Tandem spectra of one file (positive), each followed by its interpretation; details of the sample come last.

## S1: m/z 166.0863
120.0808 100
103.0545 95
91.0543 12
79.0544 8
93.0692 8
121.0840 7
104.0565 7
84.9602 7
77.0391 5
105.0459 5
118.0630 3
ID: [M+H]+, C9H11NO2, NC(Cc1ccccc1)C(=O)O, Phenylalanine [level 2]. Class: Organic acids and derivatives > Carboxylic acids and derivatives. tR 32 s.
Peak assignments: m/z 120.0808 C8H10N+ phenylalanine immonium; m/z 103.0545 C8H7+ (CH5NO2 lost); m/z 93.0692 C7H9+ (piece *Cc1ccccc1); m/z 91.0543 C7H7+ benzyl/tropylium; m/z 79.0544 C6H7+ (piece *c1ccccc1)

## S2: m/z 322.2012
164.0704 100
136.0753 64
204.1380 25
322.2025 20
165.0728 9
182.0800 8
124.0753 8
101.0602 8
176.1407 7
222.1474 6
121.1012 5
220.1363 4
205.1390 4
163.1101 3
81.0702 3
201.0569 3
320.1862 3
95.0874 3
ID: Ion formula C18H28NO4+; adduct and structure open. (p = 0.99). tR 193 s.
Peak assignments: m/z 322.2025 C18H28NO4+ (precursor); m/z 222.1474 C13H20NO2+; m/z 204.1380 C13H18NO+; m/z 182.0800 C9H12NO3+; m/z 164.0704 C9H10NO2+; m/z 136.0753 C8H10NO+; m/z 124.0753 C7H10NO+; m/z 121.1012 C9H13+; m/z 101.0602 C5H9O2+

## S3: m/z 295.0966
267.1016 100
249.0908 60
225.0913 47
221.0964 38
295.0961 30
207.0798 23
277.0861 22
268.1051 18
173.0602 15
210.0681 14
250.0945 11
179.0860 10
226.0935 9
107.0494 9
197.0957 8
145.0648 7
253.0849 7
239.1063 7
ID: Ion formula C18H15O4+; adduct and structure open. (p = 1.00). tR 221 s.
Peak assignments: m/z 295.0961 C18H15O4+ (precursor); m/z 277.0861 C18H13O3+ (H2O lost); m/z 267.1016 C17H15O3+ (CO lost); m/z 253.0849 C16H13O3+ (C2H2O lost); m/z 249.0908 C17H13O2+ (CH2O2 lost); m/z 239.1063 C16H15O2+ (C2O2 lost); m/z 225.0913 C15H13O2+ (C3H2O2 lost); m/z 221.0964 C16H13O+ (C2H2O3 lost); m/z 207.0798 C15H11O+ (C3H4O3 lost); m/z 197.0957 C14H13O+ (C4H2O3 lost); m/z 179.0860 C14H11+; m/z 173.0602 C11H9O2+; m/z 145.0648 C10H9O+; m/z 107.0494 C7H7O+

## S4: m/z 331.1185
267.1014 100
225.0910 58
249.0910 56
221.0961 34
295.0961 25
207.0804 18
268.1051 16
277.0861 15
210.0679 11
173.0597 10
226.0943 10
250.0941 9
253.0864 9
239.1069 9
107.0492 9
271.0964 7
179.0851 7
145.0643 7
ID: Likely formula C18H18O6 ([M+H]+, ion C18H19O6+). (p = 1.00). tR 221 s.
Peak assignments: m/z 295.0961 C18H15O4+ (2 H2O lost); m/z 277.0861 C18H13O3+ (3 H2O lost); m/z 271.0964 C16H15O4+ (C2H4O2 lost); m/z 267.1014 C17H15O3+ (CH2O2 + H2O lost); m/z 253.0864 C16H13O3+ (C2H6O3 lost); m/z 249.0910 C17H13O2+ (CH6O4 lost); m/z 239.1069 C16H15O2+ (C2H4O4 lost); m/z 225.0910 C15H13O2+; m/z 221.0961 C16H13O+; m/z 207.0804 C15H11O+; m/z 179.0851 C14H11+; m/z 173.0597 C11H9O2+; m/z 145.0643 C10H9O+; m/z 107.0492 C7H7O+

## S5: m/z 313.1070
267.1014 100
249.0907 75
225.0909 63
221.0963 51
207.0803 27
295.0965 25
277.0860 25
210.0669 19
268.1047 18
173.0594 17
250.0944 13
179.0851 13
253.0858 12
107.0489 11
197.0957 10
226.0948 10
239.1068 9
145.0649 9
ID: Likely formula C18H16O5 ([M+H]+, ion C18H17O5+). (p = 0.90). tR 222 s.
Peak assignments: m/z 295.0965 C18H15O4+ (H2O lost); m/z 277.0860 C18H13O3+ (2 H2O lost); m/z 267.1014 C17H15O3+ (CH2O2 lost); m/z 253.0858 C16H13O3+ (C2H4O2 lost); m/z 249.0907 C17H13O2+ (CH2O2 + H2O lost); m/z 239.1068 C16H15O2+ (C2H2O3 lost); m/z 225.0909 C15H13O2+ (C3H4O3 lost); m/z 221.0963 C16H13O+ (C2H4O4 lost); m/z 207.0803 C15H11O+; m/z 197.0957 C14H13O+; m/z 179.0851 C14H11+; m/z 173.0594 C11H9O2+; m/z 145.0649 C10H9O+; m/z 107.0489 C7H7O+

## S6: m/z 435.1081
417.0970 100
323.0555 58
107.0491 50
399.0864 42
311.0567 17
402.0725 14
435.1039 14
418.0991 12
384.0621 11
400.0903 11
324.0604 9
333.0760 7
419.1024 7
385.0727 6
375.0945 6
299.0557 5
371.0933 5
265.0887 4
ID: Likely formula C24H18O8 ([M+H]+, ion C24H19O8+). (p = 0.93). tR 243 s.
Peak assignments: m/z 435.1039 C24H19O8+ (precursor); m/z 417.0970 C24H17O7+ (H2O lost); m/z 399.0864 C24H15O6+ (2 H2O lost); m/z 385.0727 C23H13O6+ (CH6O2 lost); m/z 371.0933 C23H15O5+ (CH2O2 + H2O lost); m/z 333.0760 C20H13O5+; m/z 323.0555 C18H11O6+; m/z 311.0567 C17H11O6+; m/z 299.0557 C16H11O6+; m/z 107.0491 C7H7O+

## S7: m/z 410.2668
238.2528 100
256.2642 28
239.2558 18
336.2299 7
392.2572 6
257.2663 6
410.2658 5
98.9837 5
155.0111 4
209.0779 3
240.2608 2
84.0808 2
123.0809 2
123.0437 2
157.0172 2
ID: [M+H]+ of LPE O-14:1, C19H40NO6P. (p = 0.92). tR 355 s.
Peak assignments: m/z 410.2658 C19H41NO6P+ (precursor); m/z 392.2572 C19H39NO5P+ (H2O lost); m/z 336.2299 C16H35NO4P+ (C3H6O2 lost); m/z 256.2642 C16H34NO+; m/z 238.2528 C16H32N+; m/z 155.0111 C3H8O5P+; m/z 98.9837 H4O4P+

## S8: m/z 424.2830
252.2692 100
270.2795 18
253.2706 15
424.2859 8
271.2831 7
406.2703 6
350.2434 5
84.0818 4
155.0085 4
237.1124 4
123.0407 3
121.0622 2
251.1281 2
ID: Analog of LPE O-16:1; mass difference -14.0157, -CH2. 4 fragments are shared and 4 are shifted. Formula C20H42NO6P, [M+H]+. Reads as one CH2 fewer (demethylated form or lower homolog). Treat the relationship as a lead only. tR 371 s.
Peak assignments: m/z 424.2859 C20H43NO6P+ (precursor); m/z 406.2703 C20H41NO5P+ (H2O lost); m/z 350.2434 C17H37NO4P+ (C3H6O2 lost); m/z 270.2795 C17H36NO+; m/z 252.2692 C17H34N+; m/z 84.0818 C5H10N+

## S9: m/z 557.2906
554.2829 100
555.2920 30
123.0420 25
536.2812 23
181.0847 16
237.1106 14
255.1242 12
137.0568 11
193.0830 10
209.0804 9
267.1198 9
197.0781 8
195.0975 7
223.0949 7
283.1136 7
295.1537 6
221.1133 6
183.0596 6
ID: Not annotated. tR 457 s.

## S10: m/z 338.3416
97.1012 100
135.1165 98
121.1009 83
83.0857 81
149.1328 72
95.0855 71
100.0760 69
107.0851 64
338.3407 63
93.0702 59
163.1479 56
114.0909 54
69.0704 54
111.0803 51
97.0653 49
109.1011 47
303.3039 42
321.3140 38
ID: Ion formula C22H44NO+; adduct and structure open. Class: Fatty Acyls. (p = 1.00). tR 541 s.
Peak assignments: m/z 338.3407 C22H44NO+ (precursor); m/z 321.3140 C22H41O+ (NH3 lost); m/z 303.3039 C22H39+ (H2O + NH3 lost); m/z 163.1479 C12H19+; m/z 149.1328 C11H17+; m/z 135.1165 C10H15+; m/z 121.1009 C9H13+; m/z 114.0909 C6H12NO+; m/z 111.0803 C7H11O+; m/z 109.1011 C8H13+; m/z 107.0851 C8H11+; m/z 100.0760 C5H10NO+; m/z 97.1012 C7H13+; m/z 97.0653 C6H9O+; m/z 95.0855 C7H11+; m/z 93.0702 C7H9+; m/z 83.0857 C6H11+; m/z 69.0704 C5H9+

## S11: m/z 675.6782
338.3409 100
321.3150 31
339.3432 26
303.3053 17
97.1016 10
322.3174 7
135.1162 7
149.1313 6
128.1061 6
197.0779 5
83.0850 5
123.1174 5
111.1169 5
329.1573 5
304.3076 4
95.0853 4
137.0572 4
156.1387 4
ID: Ion formula C44H87N2O2+; adduct and structure open. Class: Fatty Acyls. (p = 0.99). tR 544 s.
Peak assignments: m/z 338.3409 C22H44NO+; m/z 321.3150 C22H41O+; m/z 303.3053 C22H39+; m/z 156.1387 C9H18NO+; m/z 149.1313 C11H17+; m/z 135.1162 C10H15+; m/z 128.1061 C7H14NO+; m/z 123.1174 C9H15+; m/z 111.1169 C8H15+; m/z 97.1016 C7H13+; m/z 95.0853 C7H11+; m/z 83.0850 C6H11+

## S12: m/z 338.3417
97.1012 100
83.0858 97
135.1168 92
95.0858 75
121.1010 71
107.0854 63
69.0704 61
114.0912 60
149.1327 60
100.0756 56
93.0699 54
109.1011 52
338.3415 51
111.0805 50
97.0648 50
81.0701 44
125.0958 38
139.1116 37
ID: Ion formula C22H44NO+; adduct and structure open. Class: Fatty Acyls. (p = 1.00). tR 544 s.
Peak assignments: m/z 338.3415 C22H44NO+ (precursor); m/z 149.1327 C11H17+; m/z 139.1116 C9H15O+; m/z 135.1168 C10H15+; m/z 125.0958 C8H13O+; m/z 121.1010 C9H13+; m/z 114.0912 C6H12NO+; m/z 111.0805 C7H11O+; m/z 109.1011 C8H13+; m/z 107.0854 C8H11+; m/z 100.0756 C5H10NO+; m/z 97.1012 C7H13+; m/z 97.0648 C6H9O+; m/z 95.0858 C7H11+; m/z 93.0699 C7H9+; m/z 83.0858 C6H11+; m/z 81.0701 C6H9+; m/z 69.0704 C5H9+

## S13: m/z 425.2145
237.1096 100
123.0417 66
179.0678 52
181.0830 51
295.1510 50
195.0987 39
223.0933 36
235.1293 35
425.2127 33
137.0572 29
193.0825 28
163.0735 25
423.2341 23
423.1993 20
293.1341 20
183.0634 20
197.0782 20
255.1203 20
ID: Likely formula C20H34O8 ([M+Na]+, ion C20H34NaO8+). (p = 0.90). tR 699 s.
Peak assignments: m/z 425.2127 C20H34NaO8+ (precursor); m/z 293.1341 C14H22NaO5+; m/z 223.0933 C10H16NaO4+; m/z 163.0735 C8H12NaO2+

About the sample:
Species: Ceratotherium simum simum
Instrument: maXis
Preparation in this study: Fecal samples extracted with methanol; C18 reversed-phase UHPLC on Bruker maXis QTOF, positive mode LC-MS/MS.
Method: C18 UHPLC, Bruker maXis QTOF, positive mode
Material: feces
Extract: methanol
Data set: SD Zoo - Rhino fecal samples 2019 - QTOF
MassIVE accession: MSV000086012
